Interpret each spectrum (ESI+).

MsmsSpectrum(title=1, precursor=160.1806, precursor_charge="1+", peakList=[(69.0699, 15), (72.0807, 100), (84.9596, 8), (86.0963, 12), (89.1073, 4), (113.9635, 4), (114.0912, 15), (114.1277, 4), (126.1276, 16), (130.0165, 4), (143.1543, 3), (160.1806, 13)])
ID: The ion is C8H22N3+. Class: Organonitrogen compounds. Retention 0.7 min.
Fragment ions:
  160.1806: C8H22N3+ (precursor)
  89.1073: C4H13N2+
  86.0963: C5H12N+
  72.0807: C4H10N+
  69.0699: C5H9+

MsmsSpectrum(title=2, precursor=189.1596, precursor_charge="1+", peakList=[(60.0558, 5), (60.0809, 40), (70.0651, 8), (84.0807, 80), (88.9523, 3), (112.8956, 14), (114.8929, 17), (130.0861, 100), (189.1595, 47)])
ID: The ion is C9H21N2O2+. Retention 0.9 min.
Fragment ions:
  189.1595: C9H21N2O2+ (precursor)
  130.0861: C6H12NO2+
  84.0807: C5H10N+
  70.0651: C4H8N+
  60.0809: C3H10N+

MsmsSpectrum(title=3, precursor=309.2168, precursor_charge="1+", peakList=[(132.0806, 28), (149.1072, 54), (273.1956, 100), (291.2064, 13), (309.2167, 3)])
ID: Ion C17H29N2O3+, likely [M+H]+ of C17H28N2O3; structure open. Retention 3.5 min.
Fragment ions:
  309.2167: C17H29N2O3+ (precursor)
  291.2064: C17H27N2O2+
  273.1956: C17H25N2O+
  149.1072: C9H13N2+
  132.0806: C9H10N+

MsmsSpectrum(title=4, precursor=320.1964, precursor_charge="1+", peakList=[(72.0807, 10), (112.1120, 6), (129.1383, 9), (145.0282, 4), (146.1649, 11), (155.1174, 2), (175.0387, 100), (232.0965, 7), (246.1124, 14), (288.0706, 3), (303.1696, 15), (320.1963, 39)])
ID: Ion C17H26N3O3+, likely [M+H]+ of C17H25N3O3; structure open. Retention 3.1 min.
Fragment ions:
  320.1963: C17H26N3O3+ (precursor)
  303.1696: C17H23N2O3+
  246.1124: C14H16NO3+
  232.0965: C13H14NO3+
  175.0387: C10H7O3+
  146.1649: C7H20N3+
  145.0282: C9H5O2+
  129.1383: C7H17N2+
  112.1120: C7H14N+
  72.0807: C4H10N+
Ranked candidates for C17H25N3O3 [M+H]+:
  NCCCNCCCCNC(=O)C=Cc1ccc2c(c1)OCO2 (in silico) 0.16
  not listed 0.84

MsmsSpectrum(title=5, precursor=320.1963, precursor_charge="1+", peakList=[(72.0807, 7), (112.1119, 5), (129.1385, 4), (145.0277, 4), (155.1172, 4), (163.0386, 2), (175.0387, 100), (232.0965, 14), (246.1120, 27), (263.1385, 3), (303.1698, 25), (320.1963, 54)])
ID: Ion C17H26N3O3+, likely [M+H]+ of C17H25N3O3; structure open. Retention 3.6 min.
Fragment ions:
  320.1963: C17H26N3O3+ (precursor)
  303.1698: C17H23N2O3+
  246.1120: C14H16NO3+
  232.0965: C13H14NO3+
  175.0387: C10H7O3+
  155.1172: C8H15N2O+
  129.1385: C7H17N2+
  112.1119: C7H14N+
  72.0807: C4H10N+
Ranked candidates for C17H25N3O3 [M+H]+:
  NCCCNCCCCNC(=O)C=Cc1ccc2c(c1)OCO2 (in silico) 0.16
  not listed 0.84

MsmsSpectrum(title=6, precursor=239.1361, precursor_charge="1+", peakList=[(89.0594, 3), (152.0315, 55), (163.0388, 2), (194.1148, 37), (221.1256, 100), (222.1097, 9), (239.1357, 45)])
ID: Ion C10H20N2NaO3+, likely [M+Na]+ of C10H20N2O3; structure open. Retention 3.7 min.
Fragment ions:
  239.1357: C10H20N2NaO3+ (precursor)
  222.1097: C10H17NNaO3+
  221.1256: C10H18N2NaO2+
  194.1148: C9H17NNaO2+
  152.0315: C5H7NNaO3+
Ranked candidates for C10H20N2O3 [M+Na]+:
  5-amino-5-oxo-2-(pentylamino)pentanoic acid, CCCCCNC(CCC(N)=O)C(=O)O 0.05
  5-amino-2-(3-methylbutylamino)-5-oxopentanoic acid, CC(C)CCNC(CCC(N)=O)C(=O)O 0.03
  5-amino-5-oxo-2-(pentan-2-ylamino)pentanoic acid, CCCC(C)NC(CCC(N)=O)C(=O)O 0.03
  not listed 0.89

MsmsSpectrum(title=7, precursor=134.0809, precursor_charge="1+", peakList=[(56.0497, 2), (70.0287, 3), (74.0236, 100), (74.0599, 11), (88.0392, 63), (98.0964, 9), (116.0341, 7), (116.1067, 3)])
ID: The ion is C5H12NO3+. Retention 0.9 min.
Fragment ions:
  88.0392: C3H6NO2+
  74.0599: C3H8NO+
  74.0236: C2H4NO2+

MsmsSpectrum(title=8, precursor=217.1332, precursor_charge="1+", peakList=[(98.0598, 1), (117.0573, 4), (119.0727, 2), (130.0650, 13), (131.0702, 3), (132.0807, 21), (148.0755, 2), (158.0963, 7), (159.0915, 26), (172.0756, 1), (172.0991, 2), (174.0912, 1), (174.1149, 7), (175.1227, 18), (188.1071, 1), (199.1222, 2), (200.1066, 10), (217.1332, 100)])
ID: Ion C13H17N2O+, likely [M+H]+ of C13H16N2O; structure open. Retention 2.7 min.
Fragment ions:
  217.1332: C13H17N2O+ (precursor)
  200.1066: C13H14NO+
  199.1222: C13H15N2+
  175.1227: C11H15N2+
  174.1149: C11H14N2+•
  174.0912: C11H12NO+
  159.0915: C10H11N2+
  158.0963: C11H12N+
  148.0755: C9H10NO+
  132.0807: C9H10N+
  130.0650: C9H8N+
  117.0573: C8H7N+•
  98.0598: C5H8NO+

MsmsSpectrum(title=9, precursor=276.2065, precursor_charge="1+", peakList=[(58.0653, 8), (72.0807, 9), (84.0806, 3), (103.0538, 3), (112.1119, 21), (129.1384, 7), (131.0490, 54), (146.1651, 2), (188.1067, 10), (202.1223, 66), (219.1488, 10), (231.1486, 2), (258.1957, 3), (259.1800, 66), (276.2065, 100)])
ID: Ion C16H26N3O+, likely [M+H]+ of C16H25N3O; structure open. Retention 3.4 min.
Fragment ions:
  276.2065: C16H26N3O+ (precursor)
  259.1800: C16H23N2O+
  258.1957: C16H24N3+
  219.1488: C13H19N2O+
  202.1223: C13H16NO+
  188.1067: C12H14NO+
  131.0490: C9H7O+
  129.1384: C7H17N2+
  112.1119: C7H14N+
  103.0538: C8H7+
  84.0806: C5H10N+
  72.0807: C4H10N+
  58.0653: C3H8N+
Ranked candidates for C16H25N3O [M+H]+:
  N-[4-(3-aminopropylamino)butyl]-3-phenylprop-2-enamide, NCCCNCCCCNC(=O)C=Cc1ccccc1 (in silico) 0.22
  not listed 0.78

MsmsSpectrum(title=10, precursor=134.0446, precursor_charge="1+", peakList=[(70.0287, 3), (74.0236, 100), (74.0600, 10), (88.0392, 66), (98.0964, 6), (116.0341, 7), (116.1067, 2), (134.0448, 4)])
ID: The ion is C4H8NO4+. Retention 1.0 min.
Fragment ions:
  134.0448: C4H8NO4+ (precursor)
  116.0341: C4H6NO3+
  88.0392: C3H6NO2+
  74.0236: C2H4NO2+

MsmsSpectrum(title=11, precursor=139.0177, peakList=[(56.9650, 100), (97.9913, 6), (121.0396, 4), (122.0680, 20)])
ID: Not annotated. Retention 2.0 min.

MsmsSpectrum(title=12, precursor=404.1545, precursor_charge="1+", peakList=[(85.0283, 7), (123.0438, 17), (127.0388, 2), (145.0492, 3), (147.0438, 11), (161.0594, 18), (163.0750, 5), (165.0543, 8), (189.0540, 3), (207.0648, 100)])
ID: Ion C17H26NO10+, likely [M+NH4]+ of C17H22O10; structure open. Retention 3.8 min.
Fragment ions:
  207.0648: C11H11O4+
  165.0543: C9H9O3+
  163.0750: C10H11O2+
  161.0594: C10H9O2+
  147.0438: C9H7O2+
  123.0438: C7H7O2+
  85.0283: C4H5O2+

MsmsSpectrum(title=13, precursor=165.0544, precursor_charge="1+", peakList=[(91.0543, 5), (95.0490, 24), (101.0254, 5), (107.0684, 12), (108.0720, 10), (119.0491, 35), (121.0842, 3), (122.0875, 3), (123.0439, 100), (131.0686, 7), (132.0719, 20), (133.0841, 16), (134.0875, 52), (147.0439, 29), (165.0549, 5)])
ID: The ion is C9H9O3+. Retention 1.4 min.
Fragment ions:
  165.0549: C9H9O3+ (precursor)
  147.0439: C9H7O2+
  123.0439: C7H7O2+
  119.0491: C8H7O+
  95.0490: C6H7O+
  91.0543: C7H7+

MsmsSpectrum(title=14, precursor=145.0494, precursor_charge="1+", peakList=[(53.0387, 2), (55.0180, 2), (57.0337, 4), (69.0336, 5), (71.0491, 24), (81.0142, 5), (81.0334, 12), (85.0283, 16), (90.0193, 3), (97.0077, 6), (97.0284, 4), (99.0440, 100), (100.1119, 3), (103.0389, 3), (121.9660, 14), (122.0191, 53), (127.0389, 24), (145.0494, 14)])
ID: The ion is C6H9O4+. Retention 1.5 min.
Fragment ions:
  145.0494: C6H9O4+ (precursor)
  127.0389: C6H7O3+
  99.0440: C5H7O2+
  85.0283: C4H5O2+
  81.0334: C5H5O+
  71.0491: C4H7O+
  69.0336: C4H5O+
  57.0337: C3H5O+

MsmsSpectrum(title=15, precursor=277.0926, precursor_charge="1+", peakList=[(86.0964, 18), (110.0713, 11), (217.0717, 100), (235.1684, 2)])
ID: Tentative composition C12H13N4O4+. Retention 3.2 min.
Fragment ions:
  217.0717: C10H9N4O2+
  110.0713: C5H8N3+

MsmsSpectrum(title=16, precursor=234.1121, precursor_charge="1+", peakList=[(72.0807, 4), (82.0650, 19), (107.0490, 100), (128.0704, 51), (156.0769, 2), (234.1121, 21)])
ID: The ion is C13H16NO3+. Retention 2.7 min.
Fragment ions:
  234.1121: C13H16NO3+ (precursor)
  128.0704: C6H10NO2+
  107.0490: C7H7O+
  82.0650: C5H8N+

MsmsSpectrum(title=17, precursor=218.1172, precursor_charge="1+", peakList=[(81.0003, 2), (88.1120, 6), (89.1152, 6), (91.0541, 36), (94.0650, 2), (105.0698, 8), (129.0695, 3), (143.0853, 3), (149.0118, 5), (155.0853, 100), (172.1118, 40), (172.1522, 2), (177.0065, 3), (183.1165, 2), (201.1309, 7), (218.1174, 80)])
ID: Ion C13H16NO2+, likely [M+H]+ of C13H15NO2; structure open. Retention 4.0 min.
Fragment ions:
  218.1174: C13H16NO2+ (precursor)
  172.1118: C12H14N+
  155.0853: C12H11+
  105.0698: C8H9+
  91.0541: C7H7+
Ranked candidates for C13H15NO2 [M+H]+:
  2-amino-3-(cyclodecapentaenyl)propanoic acid, NC(Cc1ccccccccc1)C(=O)O 0.07
  4-(2-phenylethyl)-2,3-dihydro-1H-pyrrole-2-carboxylic acid, O=C(O)C1CC(CCc2ccccc2)=CN1 0.03
  not listed 0.90

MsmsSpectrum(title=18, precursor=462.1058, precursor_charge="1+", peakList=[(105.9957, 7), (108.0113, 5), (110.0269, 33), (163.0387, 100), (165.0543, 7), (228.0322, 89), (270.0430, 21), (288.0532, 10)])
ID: The ion is C18H24NO11S+. Retention 3.0 min.
Fragment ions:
  288.0532: C11H14NO6S+
  270.0430: C11H12NO5S+
  228.0322: C9H10NO4S+
  165.0543: C9H9O3+
  163.0387: C9H7O3+
  110.0269: C2H8NO2S+
  108.0113: C2H6NO2S+
  105.9957: C2H4NO2S+

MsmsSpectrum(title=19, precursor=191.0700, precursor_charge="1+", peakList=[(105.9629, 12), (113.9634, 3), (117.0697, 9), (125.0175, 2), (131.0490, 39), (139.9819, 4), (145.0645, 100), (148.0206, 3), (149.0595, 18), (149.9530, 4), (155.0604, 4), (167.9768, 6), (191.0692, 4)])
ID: The ion is C11H11O3+. Retention 3.8 min.
Fragment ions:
  191.0692: C11H11O3+ (precursor)
  149.0595: C9H9O2+
  145.0645: C10H9O+
  131.0490: C9H7O+
  117.0697: C9H9+

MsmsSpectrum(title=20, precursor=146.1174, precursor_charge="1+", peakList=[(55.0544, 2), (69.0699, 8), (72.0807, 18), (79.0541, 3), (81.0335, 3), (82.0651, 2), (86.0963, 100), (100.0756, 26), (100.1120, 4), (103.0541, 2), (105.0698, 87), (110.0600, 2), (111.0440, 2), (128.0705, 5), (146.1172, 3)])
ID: The ion is C7H16NO2+. Retention 2.8 min.
Fragment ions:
  146.1172: C7H16NO2+ (precursor)
  100.1120: C6H14N+
  100.0756: C5H10NO+
  86.0963: C5H12N+
  72.0807: C4H10N+
  69.0699: C5H9+

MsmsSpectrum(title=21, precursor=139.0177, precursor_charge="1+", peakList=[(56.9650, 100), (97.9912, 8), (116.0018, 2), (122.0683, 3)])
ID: No annotation. Retention 3.4 min.

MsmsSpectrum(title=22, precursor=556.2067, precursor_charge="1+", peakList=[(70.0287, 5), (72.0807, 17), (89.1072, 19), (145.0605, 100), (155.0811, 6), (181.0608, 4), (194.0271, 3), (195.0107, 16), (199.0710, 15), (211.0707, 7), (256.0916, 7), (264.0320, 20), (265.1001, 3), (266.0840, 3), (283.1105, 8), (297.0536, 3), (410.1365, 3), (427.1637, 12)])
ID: Ion C23H34N5O9S+, likely [M+H]+ of C23H33N5O9S; structure open. Class: Carboxylic acids and derivatives. Retention 2.8 min.
Fragment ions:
  427.1637: C18H27N4O6S+
  264.0320: C12H10NO4S+
  256.0916: C10H14N3O5+
  211.0707: C9H11N2O4+
  199.0710: C8H11N2O4+
  195.0107: C9H7O3S+
  181.0608: C8H9N2O3+
  155.0811: C7H11N2O2+
  145.0605: C5H9N2O3+
  89.1072: C4H13N2+
  72.0807: C4H10N+
  70.0287: C3H4NO+

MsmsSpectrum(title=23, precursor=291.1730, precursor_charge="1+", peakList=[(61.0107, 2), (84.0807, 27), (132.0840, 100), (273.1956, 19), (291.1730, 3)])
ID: Ion C13H27N2O3S+, likely [M+H]+ of C13H26N2O3S; structure open. Class: Carboxylic acids and derivatives. Retention 3.9 min.
Fragment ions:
  291.1730: C13H27N2O3S+ (precursor)
  132.0840: C6H14NS+
  84.0807: C5H10N+

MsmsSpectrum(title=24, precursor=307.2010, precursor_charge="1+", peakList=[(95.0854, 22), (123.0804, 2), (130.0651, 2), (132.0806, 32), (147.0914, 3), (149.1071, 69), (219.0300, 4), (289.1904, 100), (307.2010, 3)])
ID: Ion C17H27N2O3+, likely [M+H]+ of C17H26N2O3; structure open. Retention 3.4 min.
Fragment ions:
  307.2010: C17H27N2O3+ (precursor)
  289.1904: C17H25N2O2+
  149.1071: C9H13N2+
  132.0806: C9H10N+
  95.0854: C7H11+
Ranked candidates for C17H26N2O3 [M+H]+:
  CC(O)C(O)CCCCC(=O)N1CCCC1c1cccnc1 (in silico) 0.07
  O=C(CCCCCC(O)CO)N1CCCC1c1cccnc1 (in silico) 0.03
  not listed 0.90

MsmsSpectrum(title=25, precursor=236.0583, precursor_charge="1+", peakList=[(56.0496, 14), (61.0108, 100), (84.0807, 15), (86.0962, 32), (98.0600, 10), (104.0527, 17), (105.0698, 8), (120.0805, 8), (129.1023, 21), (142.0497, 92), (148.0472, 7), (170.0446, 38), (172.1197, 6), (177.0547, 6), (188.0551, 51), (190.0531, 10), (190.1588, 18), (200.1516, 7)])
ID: Ion C8H14NO5S+, likely [M+H]+ of C8H13NO5S; structure open. Class: Carboxylic acids and derivatives. Retention 3.3 min.
Fragment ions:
  190.0531: C7H12NO3S+
  188.0551: C7H10NO5+
  170.0446: C7H8NO4+
  142.0497: C6H8NO3+
  120.0805: C8H10N+
  105.0698: C8H9+
  104.0527: C4H10NS+
  98.0600: C5H8NO+
  86.0962: C5H12N+
  84.0807: C5H10N+
  61.0108: C2H5S+
  56.0496: C3H6N+
Ranked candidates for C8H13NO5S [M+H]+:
  2-[(2-carboxyacetyl)amino]-4-methylsulfanylbutanoic acid, CSCCC(NC(=O)CC(=O)O)C(=O)O (in silico) 0.15
  CSCCC(NC(=O)C(=O)CO)C(=O)O (in silico) 0.03
  not listed 0.82

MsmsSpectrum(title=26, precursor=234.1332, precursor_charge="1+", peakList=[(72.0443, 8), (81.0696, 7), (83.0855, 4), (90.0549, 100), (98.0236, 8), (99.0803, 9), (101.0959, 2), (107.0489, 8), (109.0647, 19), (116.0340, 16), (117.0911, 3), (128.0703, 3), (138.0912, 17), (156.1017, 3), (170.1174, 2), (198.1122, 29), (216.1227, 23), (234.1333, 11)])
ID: Ion C10H20NO5+, likely [M+H]+ of C10H19NO5; structure open. Retention 3.4 min.
Fragment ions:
  234.1333: C10H20NO5+ (precursor)
  216.1227: C10H18NO4+
  198.1122: C10H16NO3+
  138.0912: C8H12NO+
  116.0340: C4H6NO3+
  109.0647: C7H9O+
  107.0489: C7H7O+
  99.0803: C6H11O+
  98.0236: C4H4NO2+
  90.0549: C3H8NO2+
  81.0696: C6H9+
  72.0443: C3H6NO+
Ranked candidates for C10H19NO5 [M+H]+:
  CC(O)C(C)(C)C(O)C(=O)NCCC(=O)O 0.20
  CCC(C)(CO)C(O)C(=O)NCCC(=O)O (in silico) 0.10
  CC(C)(CCO)C(O)C(=O)NCCC(=O)O 0.03
  not listed 0.67

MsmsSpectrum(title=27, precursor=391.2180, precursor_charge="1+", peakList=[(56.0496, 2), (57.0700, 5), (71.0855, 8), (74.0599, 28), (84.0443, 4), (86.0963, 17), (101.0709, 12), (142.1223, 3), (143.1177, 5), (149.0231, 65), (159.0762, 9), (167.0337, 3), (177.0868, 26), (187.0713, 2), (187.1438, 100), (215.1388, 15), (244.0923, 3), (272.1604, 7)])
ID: Ion C16H31N4O7+, likely [M+H]+ of C16H30N4O7; structure open. Retention 2.4 min.
Fragment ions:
  272.1604: C12H22N3O4+
  215.1388: C10H19N2O3+
  187.1438: C9H19N2O2+
  177.0868: C6H13N2O4+
  159.0762: C6H11N2O3+
  149.0231: C8H5O3+
  143.1177: C7H15N2O+
  101.0709: C4H9N2O+
  86.0963: C5H12N+
  74.0599: C3H8NO+
  71.0855: C5H11+
  57.0700: C4H9+

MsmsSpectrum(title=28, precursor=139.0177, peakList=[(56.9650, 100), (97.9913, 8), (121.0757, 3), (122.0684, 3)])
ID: Not annotated. Retention 3.6 min.

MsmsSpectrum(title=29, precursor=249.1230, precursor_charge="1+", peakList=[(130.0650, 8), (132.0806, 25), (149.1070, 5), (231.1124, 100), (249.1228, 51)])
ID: Ion C13H17N2O3+, likely [M+H]+ of C13H16N2O3; structure open. Retention 1.8 min.
Fragment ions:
  249.1228: C13H17N2O3+ (precursor)
  231.1124: C13H15N2O2+
  149.1070: C9H13N2+
  132.0806: C9H10N+
  130.0650: C9H8N+
Ranked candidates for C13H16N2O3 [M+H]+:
  4-oxo-4-(2-pyridin-3-ylpyrrolidin-1-yl)butanoic acid, O=C(O)CCC(=O)N1CCCC1c1cccnc1 (in silico) 0.18
  not listed 0.82

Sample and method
Sample origin: Nicotiana benthamiana
Acquired on: Q Exactive
Sample metadata: genotype: transient expression of PmSPS1 and CYP719A26
Project: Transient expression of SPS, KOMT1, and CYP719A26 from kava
